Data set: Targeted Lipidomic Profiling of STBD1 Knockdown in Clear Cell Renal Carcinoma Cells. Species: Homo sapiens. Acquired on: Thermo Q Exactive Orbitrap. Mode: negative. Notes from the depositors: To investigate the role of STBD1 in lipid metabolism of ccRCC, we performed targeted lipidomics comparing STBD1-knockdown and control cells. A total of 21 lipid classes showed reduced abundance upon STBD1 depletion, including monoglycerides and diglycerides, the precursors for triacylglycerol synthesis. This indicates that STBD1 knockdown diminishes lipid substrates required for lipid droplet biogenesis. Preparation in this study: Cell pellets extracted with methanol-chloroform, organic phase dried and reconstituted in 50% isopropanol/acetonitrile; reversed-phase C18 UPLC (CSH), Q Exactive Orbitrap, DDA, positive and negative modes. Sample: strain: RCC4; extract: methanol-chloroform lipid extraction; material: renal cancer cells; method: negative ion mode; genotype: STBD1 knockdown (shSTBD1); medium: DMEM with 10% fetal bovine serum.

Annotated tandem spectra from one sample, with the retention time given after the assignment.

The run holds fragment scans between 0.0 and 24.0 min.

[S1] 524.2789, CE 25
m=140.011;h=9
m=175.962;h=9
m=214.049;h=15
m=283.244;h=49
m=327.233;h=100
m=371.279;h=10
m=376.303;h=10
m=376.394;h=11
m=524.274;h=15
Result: Lipid: LPE 22:6 (C27H44NO7P, [M-H]-). RT 81 s.
Assigned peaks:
  m/z 214.049 C5H13NO6P-
  m/z 283.244 C21H31-
  m/z 327.233 C22H31O2-
  m/z 524.274 C27H43NO7P- (precursor)

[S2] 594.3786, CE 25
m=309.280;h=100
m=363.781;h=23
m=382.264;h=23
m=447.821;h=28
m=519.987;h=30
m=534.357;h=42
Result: Lipid: LPC 20:1 (C28H56NO7P, [M+HCOO]-). RT 156 s.
Assigned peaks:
  m/z 309.280 C20H37O2-
  m/z 382.264 C22H39O3P-•
  m/z 534.357 C27H53NO7P- loss of C2H4O2

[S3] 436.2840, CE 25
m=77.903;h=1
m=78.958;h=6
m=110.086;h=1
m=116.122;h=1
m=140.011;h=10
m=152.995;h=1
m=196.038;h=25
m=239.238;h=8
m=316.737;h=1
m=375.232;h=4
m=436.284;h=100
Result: Ion formula C21H43NO6P-; adduct and structure open. Likely class: Glycerophospholipids. Estimated probability 1.00. RT 125 s.
Assigned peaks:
  m/z 140.011 C2H7NO4P-
  m/z 196.038 C5H11NO5P-
  m/z 239.238 C16H31O-
  m/z 375.232 C19H36O5P- loss of C2H7NO
  m/z 436.284 C21H43NO6P- (precursor)

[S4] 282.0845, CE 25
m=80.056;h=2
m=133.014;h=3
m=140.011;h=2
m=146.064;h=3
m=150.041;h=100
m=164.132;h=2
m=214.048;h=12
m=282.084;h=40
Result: Ion formula C10H12N5O5-; adduct and structure open. Estimated probability 0.99. RT 49 s.

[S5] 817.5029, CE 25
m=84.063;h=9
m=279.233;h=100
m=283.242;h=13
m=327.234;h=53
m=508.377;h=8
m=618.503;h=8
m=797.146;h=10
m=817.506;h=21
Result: Likely formula C46H75O10P ([M-H]-, ion C46H74O10P-). Likely class: Glycerophospholipids. Estimated probability 0.98. RT 353 s.
Assigned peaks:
  m/z 279.233 C18H31O2-
  m/z 283.242 C21H31-
  m/z 817.506 C46H74O10P- (precursor)

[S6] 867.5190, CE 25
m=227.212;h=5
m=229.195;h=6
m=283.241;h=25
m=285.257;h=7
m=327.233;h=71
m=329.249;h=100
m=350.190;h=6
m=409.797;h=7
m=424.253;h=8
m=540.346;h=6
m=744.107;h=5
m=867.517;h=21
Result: Likely formula C50H77O10P ([M-H]-, ion C50H76O10P-). Likely class: Glycerophospholipids. Estimated probability 0.98. RT 341 s.
Assigned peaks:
  m/z 229.195 C17H25-
  m/z 327.233 C22H31O2-
  m/z 329.249 C22H33O2-
  m/z 867.517 C50H76O10P- (precursor)

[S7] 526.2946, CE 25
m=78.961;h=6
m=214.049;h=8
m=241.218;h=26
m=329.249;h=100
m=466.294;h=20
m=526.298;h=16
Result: LPE 22:5, C27H46NO7P, [M-H]-; lysophosphatidylethanolamine by its class-specific fragments. RT 88 s.
Assigned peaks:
  m/z 214.049 C5H13NO6P-
  m/z 241.218 C15H29O2-
  m/z 329.249 C22H33O2-
  m/z 526.298 C27H45NO7P- (precursor)

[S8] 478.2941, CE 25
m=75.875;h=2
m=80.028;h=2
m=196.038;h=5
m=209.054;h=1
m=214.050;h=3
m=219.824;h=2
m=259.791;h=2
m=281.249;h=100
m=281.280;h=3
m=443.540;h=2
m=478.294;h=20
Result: [M-H]- of LPE 18:1, C23H46NO7P (rule-based lipid annotation). RT 117 s.
Assigned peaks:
  m/z 196.038 C5H11NO5P-
  m/z 281.249 C18H33O2-
  m/z 478.294 C23H45NO7P- (precursor)

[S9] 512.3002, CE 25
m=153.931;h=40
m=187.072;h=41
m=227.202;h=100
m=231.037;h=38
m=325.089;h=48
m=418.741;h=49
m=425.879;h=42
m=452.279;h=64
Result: [M+HCOO]- of LPC 14:0, C22H46NO7P (rule-based lipid annotation). Branching and the place of the chain on the backbone are not determined. RT 80 s.
Assigned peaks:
  m/z 227.202 C14H27O2-
  m/z 452.279 C21H43NO7P- loss of C2H4O2

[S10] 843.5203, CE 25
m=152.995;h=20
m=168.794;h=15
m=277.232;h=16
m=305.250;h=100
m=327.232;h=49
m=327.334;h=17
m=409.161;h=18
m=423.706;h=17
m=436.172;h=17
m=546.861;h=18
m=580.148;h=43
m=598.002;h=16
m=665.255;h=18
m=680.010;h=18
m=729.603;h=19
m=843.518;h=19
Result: Fragments are those of a phosphatidylglycerol (or its isomer BMP). Mass fits PG 20:3_22:6, C48H77O10P, as [M-H]-. RT 360 s.
Assigned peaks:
  m/z 152.995 C3H6O5P-
  m/z 327.232 C22H31O2-
  m/z 409.161 C31H21O-
  m/z 843.518 C48H76O10P- (precursor)

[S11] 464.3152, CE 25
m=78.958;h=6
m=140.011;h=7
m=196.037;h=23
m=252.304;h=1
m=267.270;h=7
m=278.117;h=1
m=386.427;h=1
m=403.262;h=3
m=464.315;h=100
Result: Ion formula C23H47NO6P-; adduct and structure open. Likely class: Glycerophospholipids. Estimated probability 1.00. RT 186 s.
Assigned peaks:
  m/z 140.011 C2H7NO4P-
  m/z 196.037 C5H11NO5P-
  m/z 267.270 C18H35O-
  m/z 278.117 C11H21NO5P-
  m/z 403.262 C21H40O5P- loss of C2H7NO
  m/z 464.315 C23H47NO6P- (precursor)
